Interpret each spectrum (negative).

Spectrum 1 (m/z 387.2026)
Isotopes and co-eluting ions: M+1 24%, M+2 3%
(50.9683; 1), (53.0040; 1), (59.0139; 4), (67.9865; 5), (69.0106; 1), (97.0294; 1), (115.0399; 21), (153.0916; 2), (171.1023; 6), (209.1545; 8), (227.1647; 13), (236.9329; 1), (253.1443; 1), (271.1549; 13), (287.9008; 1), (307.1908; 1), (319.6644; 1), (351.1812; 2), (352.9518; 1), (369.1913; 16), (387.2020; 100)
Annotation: Likely formula C19H32O8 ([M-H]-, ion C19H31O8-). Likely class: Fatty Acyls. Retention time: 641 s. Collision energy 30.
Peaks: m/z 53.0040 C3HO-; m/z 59.0139 C2H3O2-; m/z 97.0294 C5H5O2-; m/z 115.0399 C5H7O3-; m/z 153.0916 C9H13O2-; m/z 171.1023 C9H15O3-; m/z 209.1545 C13H21O2-; m/z 227.1647 C13H23O3-; m/z 253.1443 C14H21O4-; m/z 271.1549 C14H23O5-; m/z 307.1908 C18H27O4- (loss of CH4O4); m/z 351.1812 C19H27O6- (loss of 2 H2O); m/z 369.1913 C19H29O7- (loss of H2O); m/z 387.2020 C19H31O8- (precursor)

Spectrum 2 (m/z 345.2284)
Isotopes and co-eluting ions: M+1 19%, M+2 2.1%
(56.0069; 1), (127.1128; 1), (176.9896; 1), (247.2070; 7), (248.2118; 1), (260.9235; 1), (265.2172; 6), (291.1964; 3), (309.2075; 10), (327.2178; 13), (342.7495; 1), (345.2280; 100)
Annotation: Likely formula C18H34O6 ([M-H]-, ion C18H33O6-). Retention time: 657 s. Collision energy 30.
Peaks: m/z 127.1128 C8H15O-; m/z 247.2070 C17H27O- (loss of CH6O5); m/z 265.2172 C17H29O2- (loss of CH4O4); m/z 291.1964 C18H27O3- (loss of 3 H2O); m/z 309.2075 C18H29O4- (loss of 2 H2O); m/z 327.2178 C18H31O5- (loss of H2O); m/z 345.2280 C18H33O6- (precursor)
Structure candidates for C18H34O6 [M-H]-, most likely first: 30% Phloionic acid, O=C(O)CCCCCCCC(O)C(O)CCCCCCCC(=O)O; 3% O=C(O)CCCCCCCCC(O)C(O)CCCCCCC(=O)O (in silico); 67% something else

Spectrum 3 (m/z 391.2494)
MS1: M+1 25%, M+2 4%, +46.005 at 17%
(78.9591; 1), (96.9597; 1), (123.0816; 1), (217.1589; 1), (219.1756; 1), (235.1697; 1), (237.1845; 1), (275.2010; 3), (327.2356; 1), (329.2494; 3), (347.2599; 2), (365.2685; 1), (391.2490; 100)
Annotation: Likely formula C23H36O5 ([M-H]-, ion C23H35O5-). Likely class: Steroids and steroid derivatives. Retention time: 661 s. Collision energy 30.
Peaks: m/z 123.0816 C8H11O-; m/z 217.1589 C15H21O-; m/z 219.1756 C15H23O-; m/z 235.1697 C15H23O2-; m/z 275.2010 C18H27O2-; m/z 329.2494 C22H33O2- (loss of CH2O3); m/z 347.2599 C22H35O3- (loss of CO2); m/z 391.2490 C23H35O5- (precursor)
Structure candidates for C23H36O5 [M-H]-, most likely first: 42% CC(CC(=O)O)C1CCC2C3C(=O)CC4CC(O)CCC4(C)C3CC(O)C12C; 11% CC12CCC(=O)CC1CC(O)C1C2CC(O)C2(C)C(CCCC(=O)O)CCC12; 47% something else

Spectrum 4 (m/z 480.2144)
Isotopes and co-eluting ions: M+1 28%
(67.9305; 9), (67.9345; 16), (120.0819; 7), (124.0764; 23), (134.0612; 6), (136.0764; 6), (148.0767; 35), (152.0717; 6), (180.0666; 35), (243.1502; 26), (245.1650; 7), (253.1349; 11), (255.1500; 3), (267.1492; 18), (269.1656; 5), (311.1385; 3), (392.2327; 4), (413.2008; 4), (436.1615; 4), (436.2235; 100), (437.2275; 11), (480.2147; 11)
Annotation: Likely formula C26H31N3O6 ([M-H]-, ion C26H30N3O6-). Retention time: 630 s. Collision energy 30.
Peaks: m/z 120.0819 C8H10N-; m/z 124.0764 C7H10NO-; m/z 134.0612 C8H8NO-; m/z 136.0764 C8H10NO-; m/z 148.0767 C9H10NO-; m/z 152.0717 C8H10NO2-; m/z 180.0666 C9H10NO3-; m/z 243.1502 C15H19N2O-; m/z 245.1650 C15H21N2O-; m/z 253.1349 C16H17N2O-; m/z 267.1492 C17H19N2O-; m/z 269.1656 C17H21N2O-; m/z 436.2235 C25H30N3O4- (loss of CO2); m/z 480.2147 C26H30N3O6- (precursor)

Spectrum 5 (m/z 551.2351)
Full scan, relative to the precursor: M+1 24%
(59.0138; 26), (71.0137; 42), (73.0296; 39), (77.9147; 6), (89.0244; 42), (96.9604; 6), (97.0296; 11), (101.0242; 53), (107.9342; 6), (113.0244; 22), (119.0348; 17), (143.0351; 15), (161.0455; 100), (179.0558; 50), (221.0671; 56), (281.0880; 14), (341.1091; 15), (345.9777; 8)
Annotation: Composition C24H39O14-; not identified further. Retention time: 625 s. Collision energy 30.
Peaks: m/z 59.0138 C2H3O2-; m/z 71.0137 C3H3O2-; m/z 73.0296 C3H5O2-; m/z 89.0244 C3H5O3-; m/z 97.0296 C5H5O2-; m/z 101.0242 C4H5O3-; m/z 113.0244 C5H5O3-; m/z 119.0348 C4H7O4-; m/z 143.0351 C6H7O4-; m/z 161.0455 C6H9O5-; m/z 179.0558 C6H11O6-; m/z 221.0671 C8H13O7-; m/z 281.0880 C10H17O9-; m/z 341.1091 C12H21O11-

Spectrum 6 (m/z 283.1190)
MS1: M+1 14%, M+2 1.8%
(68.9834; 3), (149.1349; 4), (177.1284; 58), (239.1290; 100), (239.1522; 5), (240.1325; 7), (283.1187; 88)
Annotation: Likely formula C14H20O6 ([M-H]-, ion C14H19O6-). Retention time: 664 s. Collision energy 30.
Peaks: m/z 177.1284 C12H17O-; m/z 239.1290 C13H19O4- (loss of CO2); m/z 283.1187 C14H19O6- (precursor)
Structure candidates for C14H20O6 [M-H]-, most likely first: 15% Cc1c(CCCC(C)O)oc(CCC(=O)O)c1C(=O)O; 14% Rhytismatone A, CCCCCCCC(O)=C1C(=O)CC(C(=O)O)OC1=O; 6% CCCCCCC1OC(=O)C2C(CC(=O)O)C(=O)OC12 (in silico); 65% something else

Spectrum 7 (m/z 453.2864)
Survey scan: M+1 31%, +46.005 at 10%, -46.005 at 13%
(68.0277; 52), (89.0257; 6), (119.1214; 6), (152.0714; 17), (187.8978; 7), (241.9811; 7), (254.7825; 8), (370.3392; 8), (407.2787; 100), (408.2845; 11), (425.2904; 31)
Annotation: Composition C25H41O7-; not identified further. Likely class: Steroids and steroid derivatives. Retention time: 635 s. Collision energy 30.
Peaks: m/z 407.2787 C24H39O5- (loss of CH2O2); m/z 425.2904 C24H41O6- (loss of CO)

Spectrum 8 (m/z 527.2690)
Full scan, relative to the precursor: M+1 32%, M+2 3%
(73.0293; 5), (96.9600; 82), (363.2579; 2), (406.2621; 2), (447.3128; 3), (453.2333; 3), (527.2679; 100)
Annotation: Likely formula C27H44O8S ([M-H]-, ion C27H43O8S-). Likely class: Steroids and steroid derivatives. Retention time: 653 s. Collision energy 30.
Peaks: m/z 73.0293 C3H5O2-; m/z 96.9600 HO4S-; m/z 527.2679 C27H43O8S- (precursor)

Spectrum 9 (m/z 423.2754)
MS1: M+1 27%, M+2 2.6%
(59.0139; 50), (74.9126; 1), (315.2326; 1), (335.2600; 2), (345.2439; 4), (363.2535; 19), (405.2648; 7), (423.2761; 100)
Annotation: Composition C24H39O6-; not identified further. Likely class: Steroids and steroid derivatives. Retention time: 657 s. Collision energy 30.
Peaks: m/z 59.0139 C2H3O2-; m/z 345.2439 C22H33O3- (loss of C2H6O3); m/z 363.2535 C22H35O4- (loss of C2H4O2); m/z 405.2648 C24H37O5- (loss of H2O); m/z 423.2761 C24H39O6- (precursor)

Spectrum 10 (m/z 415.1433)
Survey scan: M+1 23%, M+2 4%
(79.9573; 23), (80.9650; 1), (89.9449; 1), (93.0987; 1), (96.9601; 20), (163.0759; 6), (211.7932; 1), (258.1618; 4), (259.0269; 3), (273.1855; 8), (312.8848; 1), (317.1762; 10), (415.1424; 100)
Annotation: Best formula C19H28O8S as [M-H]-; not identified further. Retention time: 649 s. Collision energy 30.
Peaks: m/z 80.9650 HO3S-; m/z 96.9601 HO4S-; m/z 163.0759 C10H11O2-; m/z 258.1618 C17H22O2-•; m/z 259.0269 C10H11O6S-; m/z 273.1855 C18H25O2-; m/z 317.1762 C19H25O4- (loss of H2O4S); m/z 415.1424 C19H27O8S- (precursor)

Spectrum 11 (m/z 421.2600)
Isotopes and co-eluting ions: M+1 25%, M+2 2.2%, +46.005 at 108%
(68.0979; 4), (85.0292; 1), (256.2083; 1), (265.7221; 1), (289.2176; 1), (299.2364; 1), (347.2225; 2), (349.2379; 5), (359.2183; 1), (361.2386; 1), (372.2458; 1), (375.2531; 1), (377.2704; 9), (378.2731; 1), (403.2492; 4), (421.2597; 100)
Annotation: Composition C24H37O6-; not identified further. Retention time: 618 s. Collision energy 30.
Peaks: m/z 85.0292 C4H5O2-; m/z 289.2176 C19H29O2-; m/z 347.2225 C21H31O4- (loss of C3H6O2); m/z 349.2379 C21H33O4- (loss of C3H4O2); m/z 361.2386 C22H33O4- (loss of C2H4O2); m/z 375.2531 C23H35O4- (loss of CH2O2); m/z 377.2704 C23H37O4- (loss of CO2); m/z 403.2492 C24H35O5- (loss of H2O); m/z 421.2597 C24H37O6- (precursor)

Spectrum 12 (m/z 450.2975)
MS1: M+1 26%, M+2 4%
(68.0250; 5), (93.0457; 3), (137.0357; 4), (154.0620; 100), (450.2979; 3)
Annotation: Likely formula C24H41N3O5 ([M-H]-, ion C24H40N3O5-). Retention time: 620 s. Collision energy 30.
Peaks: m/z 137.0357 C6H5N2O2-; m/z 154.0620 C6H8N3O2-; m/z 450.2979 C24H40N3O5- (precursor)
Structure candidates for C24H41N3O5 [M-H]-, most likely first: 15% O=C(O)CCCCCCCCCCCCCCCCC(=O)NC(Cc1cnc[nH]1)C(=O)O (in silico); 85% something else

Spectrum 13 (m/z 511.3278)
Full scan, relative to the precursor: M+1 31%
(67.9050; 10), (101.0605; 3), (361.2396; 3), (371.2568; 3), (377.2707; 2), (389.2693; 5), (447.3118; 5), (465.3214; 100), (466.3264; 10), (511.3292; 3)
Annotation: Composition C28H47O8-; not identified further. Likely class: Steroids and steroid derivatives. Retention time: 616 s. Collision energy 30.
Peaks: m/z 389.2693 C24H37O4-; m/z 447.3118 C27H43O5- (loss of CH2O2 + H2O); m/z 465.3214 C27H45O6- (loss of CH2O2); m/z 511.3292 C28H47O8- (precursor)

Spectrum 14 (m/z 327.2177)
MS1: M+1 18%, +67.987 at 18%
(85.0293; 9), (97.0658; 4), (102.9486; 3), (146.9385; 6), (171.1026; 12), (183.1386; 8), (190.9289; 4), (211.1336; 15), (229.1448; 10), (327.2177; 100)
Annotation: Likely formula C18H32O5 ([M-H]-, ion C18H31O5-). Retention time: 652 s. Collision energy 30.
Peaks: m/z 85.0293 C4H5O2-; m/z 97.0658 C6H9O-; m/z 171.1026 C9H15O3-; m/z 183.1386 C11H19O2-; m/z 211.1336 C12H19O3-; m/z 229.1448 C12H21O4- (loss of C6H10O); m/z 327.2177 C18H31O5- (precursor)

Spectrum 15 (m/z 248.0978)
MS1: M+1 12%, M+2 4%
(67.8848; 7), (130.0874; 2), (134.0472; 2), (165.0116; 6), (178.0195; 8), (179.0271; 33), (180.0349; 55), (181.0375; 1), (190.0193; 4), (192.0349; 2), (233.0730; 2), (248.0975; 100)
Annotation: Likely formula C11H15N5S ([M-H]-, ion C11H14N5S-). Likely class: Imidazopyrimidines. Retention time: 653 s. Collision energy 30.
Peaks: m/z 134.0472 C5H4N5-; m/z 165.0116 C5H3N5S-•; m/z 178.0195 C6H4N5S- (loss of C5H10); m/z 179.0271 C6H5N5S-•; m/z 180.0349 C6H6N5S- (loss of C5H8); m/z 190.0193 C7H4N5S- (loss of C4H10); m/z 248.0975 C11H14N5S- (precursor)
Structure candidates for C11H15N5S [M-H]-, most likely first: 43% N-(3-methylbut-2-enyl)-2-methylsulfanyl-7H-purin-6-amine, CSc1nc(NCC=C(C)C)c2[nH]cnc2n1; 9% N-(3-methylbut-2-enyl)-8-methylsulfanyl-7H-purin-6-amine, CSc1nc2ncnc(NCC=C(C)C)c2[nH]1; 48% something else

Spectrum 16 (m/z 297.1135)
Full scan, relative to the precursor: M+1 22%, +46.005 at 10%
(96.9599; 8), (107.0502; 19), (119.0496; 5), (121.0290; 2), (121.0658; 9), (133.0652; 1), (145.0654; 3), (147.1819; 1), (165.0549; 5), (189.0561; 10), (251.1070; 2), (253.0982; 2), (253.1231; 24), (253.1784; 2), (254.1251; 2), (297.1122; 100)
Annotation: Neutral formula C18H18O4 ([M-H]-); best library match Enterolactone, SMILES O=C1OCC(Cc2cccc(O)c2)C1Cc1cccc(O)c1. Retention time: 663 s. Collision energy 30.
Peaks: m/z 107.0502 C7H7O- (*Cc1cccc(O)c1); m/z 119.0496 C8H7O-; m/z 121.0658 C8H9O-; m/z 133.0652 C9H9O-; m/z 145.0654 C10H9O-; m/z 165.0549 C9H9O3-; m/z 189.0561 C11H9O3-; m/z 251.1070 C17H15O2- (loss of CH2O2); m/z 253.1231 C17H17O2- (loss of CO2); m/z 297.1122 C18H17O4- (precursor)

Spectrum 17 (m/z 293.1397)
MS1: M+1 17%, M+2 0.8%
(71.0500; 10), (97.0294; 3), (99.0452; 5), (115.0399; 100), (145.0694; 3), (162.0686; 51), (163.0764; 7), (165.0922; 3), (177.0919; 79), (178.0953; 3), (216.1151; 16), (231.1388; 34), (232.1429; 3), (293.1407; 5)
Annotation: Composition C16H21O5-; not identified further. Retention time: 652 s. Collision energy 30.
Peaks: m/z 71.0500 C4H7O-; m/z 99.0452 C5H7O2-; m/z 115.0399 C5H7O3-; m/z 162.0686 C10H10O2-•; m/z 163.0764 C10H11O2-; m/z 177.0919 C11H13O2-; m/z 216.1151 C14H16O2-•; m/z 231.1388 C15H19O2- (loss of CH2O3); m/z 293.1407 C16H21O5- (precursor)

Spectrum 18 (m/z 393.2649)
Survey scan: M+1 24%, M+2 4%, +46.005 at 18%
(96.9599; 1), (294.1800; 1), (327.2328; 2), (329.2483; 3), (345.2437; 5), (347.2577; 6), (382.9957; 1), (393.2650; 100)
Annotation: Composition C23H37O5-; not identified further. Retention time: 657 s. Collision energy 30.
Peaks: m/z 327.2328 C22H31O2- (loss of CH6O3); m/z 329.2483 C22H33O2- (loss of CH2O2 + H2O); m/z 345.2437 C22H33O3- (loss of CH4O2); m/z 347.2577 C22H35O3- (loss of CH2O2); m/z 393.2650 C23H37O5- (precursor)

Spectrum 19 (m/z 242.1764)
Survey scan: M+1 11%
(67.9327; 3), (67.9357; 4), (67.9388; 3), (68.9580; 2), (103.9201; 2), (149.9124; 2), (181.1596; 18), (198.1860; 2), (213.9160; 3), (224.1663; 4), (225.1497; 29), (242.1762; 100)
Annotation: Likely formula C13H25NO3 ([M-H]-, ion C13H24NO3-). Likely class: Fatty Acyls. Retention time: 665 s. Collision energy 30.
Peaks: m/z 181.1596 C12H21O- (loss of CH3NO2); m/z 198.1860 C12H24NO- (loss of CO2); m/z 224.1663 C13H22NO2- (loss of H2O); m/z 225.1497 C13H21O3- (loss of NH3); m/z 242.1762 C13H24NO3- (precursor)
Structure candidates for C13H25NO3 [M-H]-, most likely first: 17% 13-amino-13-oxotridecanoic acid, NC(=O)CCCCCCCCCCCC(=O)O (in silico); 83% something else

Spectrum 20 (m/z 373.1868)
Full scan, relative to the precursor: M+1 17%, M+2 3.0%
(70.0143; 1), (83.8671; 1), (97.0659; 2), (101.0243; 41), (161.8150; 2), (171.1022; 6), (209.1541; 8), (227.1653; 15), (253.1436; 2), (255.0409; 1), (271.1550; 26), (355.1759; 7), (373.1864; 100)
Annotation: Composition C18H29O8-; not identified further. Retention time: 615 s. Collision energy 30.
Peaks: m/z 97.0659 C6H9O-; m/z 101.0243 C4H5O3-; m/z 171.1022 C9H15O3-; m/z 209.1541 C13H21O2-; m/z 227.1653 C13H23O3-; m/z 253.1436 C14H21O4-; m/z 271.1550 C14H23O5-; m/z 355.1759 C18H27O7- (loss of H2O); m/z 373.1864 C18H29O8- (precursor)

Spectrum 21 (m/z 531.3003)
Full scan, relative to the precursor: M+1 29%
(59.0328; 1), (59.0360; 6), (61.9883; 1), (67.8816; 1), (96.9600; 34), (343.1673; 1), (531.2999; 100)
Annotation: Likely formula C27H48O8S ([M-H]-, ion C27H47O8S-). Likely class: Steroids and steroid derivatives. Retention time: 638 s. Collision energy 30.
Peaks: m/z 96.9600 HO4S-; m/z 531.2999 C27H47O8S- (precursor)
Structure candidates for C27H48O8S [M-H]-, most likely first: 15% CC(C)C(O)CCC(C)C1CC(OS(=O)(=O)O)C2C3CC(O)C4(O)CC(O)CCC4(C)C3CCC12C; 9% 5b-Cyprinol sulfate, CC(CCCC(CO)COS(=O)(=O)O)C1CCC2C3C(O)CC4CC(O)CCC4(C)C3CC(O)C12C; 7% CC(C)CCCC(C)C1C(OS(=O)(=O)O)C(O)C2C3CC(O)C4(O)CC(O)CCC4(C)C3CCC21C; 4% CC(CCCC(C)C1CC(O)C2C3CC(O)C4(O)CC(O)CCC4(C)C3CCC12C)COS(=O)(=O)O; 4% CC(CO)CCCC(C)C1CC(OS(=O)(=O)O)C2C3CC(O)C4(O)CC(O)CCC4(C)C3CCC12C; 61% something else

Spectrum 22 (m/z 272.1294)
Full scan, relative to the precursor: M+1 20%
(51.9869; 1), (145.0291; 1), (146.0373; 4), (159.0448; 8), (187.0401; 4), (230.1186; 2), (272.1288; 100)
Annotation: Likely formula C16H19NO3 ([M-H]-, ion C16H18NO3-). Retention time: 623 s. Collision energy 30.
Peaks: m/z 145.0291 C9H5O2-; m/z 146.0373 C9H6O2-•; m/z 159.0448 C10H7O2-; m/z 187.0401 C11H7O3- (loss of C5H11N); m/z 230.1186 C14H16NO2- (loss of C2H2O); m/z 272.1288 C16H18NO3- (precursor)
Structure candidates for C16H19NO3 [M-H]-, most likely first: 24% O=C(C=CC=Cc1ccc(O)c(O)c1)N1CCCCC1; 76% something else

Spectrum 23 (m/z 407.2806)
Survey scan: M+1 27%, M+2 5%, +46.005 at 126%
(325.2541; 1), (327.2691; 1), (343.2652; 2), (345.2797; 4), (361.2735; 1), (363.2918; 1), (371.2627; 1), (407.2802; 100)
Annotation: Composition C24H39O5-; not identified further. Likely class: Steroids and steroid derivatives. Retention time: 627 s. Collision energy 30.
Peaks: m/z 325.2541 C23H33O- (loss of CH6O4); m/z 327.2691 C23H35O- (loss of CH4O4); m/z 345.2797 C23H37O2- (loss of CH2O3); m/z 361.2735 C23H37O3- (loss of CH2O2); m/z 407.2802 C24H39O5- (precursor)

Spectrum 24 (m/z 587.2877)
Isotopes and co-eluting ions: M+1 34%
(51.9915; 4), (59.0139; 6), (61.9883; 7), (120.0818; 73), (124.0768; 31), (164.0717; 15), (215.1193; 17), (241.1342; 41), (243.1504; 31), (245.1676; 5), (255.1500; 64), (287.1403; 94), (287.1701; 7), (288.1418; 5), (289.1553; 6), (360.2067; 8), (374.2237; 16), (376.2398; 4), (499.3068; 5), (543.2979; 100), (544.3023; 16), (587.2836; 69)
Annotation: Likely formula C33H40N4O6 ([M-H]-, ion C33H39N4O6-). Retention time: 658 s. Collision energy 30.
Peaks: m/z 59.0139 C2H3O2-; m/z 120.0818 C8H10N-; m/z 124.0768 C7H10NO-; m/z 164.0717 C9H10NO2-; m/z 215.1193 C13H15N2O-; m/z 241.1342 C15H17N2O-; m/z 243.1504 C15H19N2O-; m/z 255.1500 C16H19N2O-; m/z 287.1403 C16H19N2O3-; m/z 289.1553 C16H21N2O3-; m/z 360.2067 C23H26N3O-; m/z 374.2237 C24H28N3O-; m/z 376.2398 C24H30N3O-; m/z 499.3068 C31H39N4O2- (loss of C2O4); m/z 543.2979 C32H39N4O4- (loss of CO2); m/z 587.2836 C33H39N4O6- (precursor)
Structure candidates for C33H40N4O6 [M-H]-, most likely first: 26% CCC1=C(C)C(C=c2[nH]c(=Cc3[nH]c(CC4NC(=O)C(C)=C4CC)c(C)c3CCC(=O)O)c(CCC(=O)O)c2C)=NC1=O; 7% C=CC1=C(C)C(=O)NC1Cc1[nH]c(Cc2[nH]c3c(c2C)C(=O)CC3=C2NC(C(=O)O)C(C)C2CCC(=O)O)c(CC)c1C; 4% CCC1=C(C)C(=O)NC1=Cc1[nH]c(Cc2[nH]c(C=C3NC(=O)C(C)=C3CC)c(CCC(=O)O)c2C)c(C)c1CCC(=O)O; 63% something else

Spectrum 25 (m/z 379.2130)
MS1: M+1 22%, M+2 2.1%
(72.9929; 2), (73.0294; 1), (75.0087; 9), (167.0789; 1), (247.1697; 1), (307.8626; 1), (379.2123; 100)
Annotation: Composition C21H31O6-; not identified further. Likely class: Steroids and steroid derivatives. Retention time: 639 s. Collision energy 30.
Peaks: m/z 72.9929 C2HO3-; m/z 73.0294 C3H5O2-; m/z 75.0087 C2H3O3-; m/z 247.1697 C16H23O2-; m/z 379.2123 C21H31O6- (precursor)
Structure candidates for C21H32O6 [M-H]-, most likely first: 36% CC12CCC(O)CC1CCC1C2C(=O)CC2(C)C1CCC2(O)C(O)C(=O)O; 64% something else

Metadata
Acquired on: Thermo Scientific Q Exactive Plus
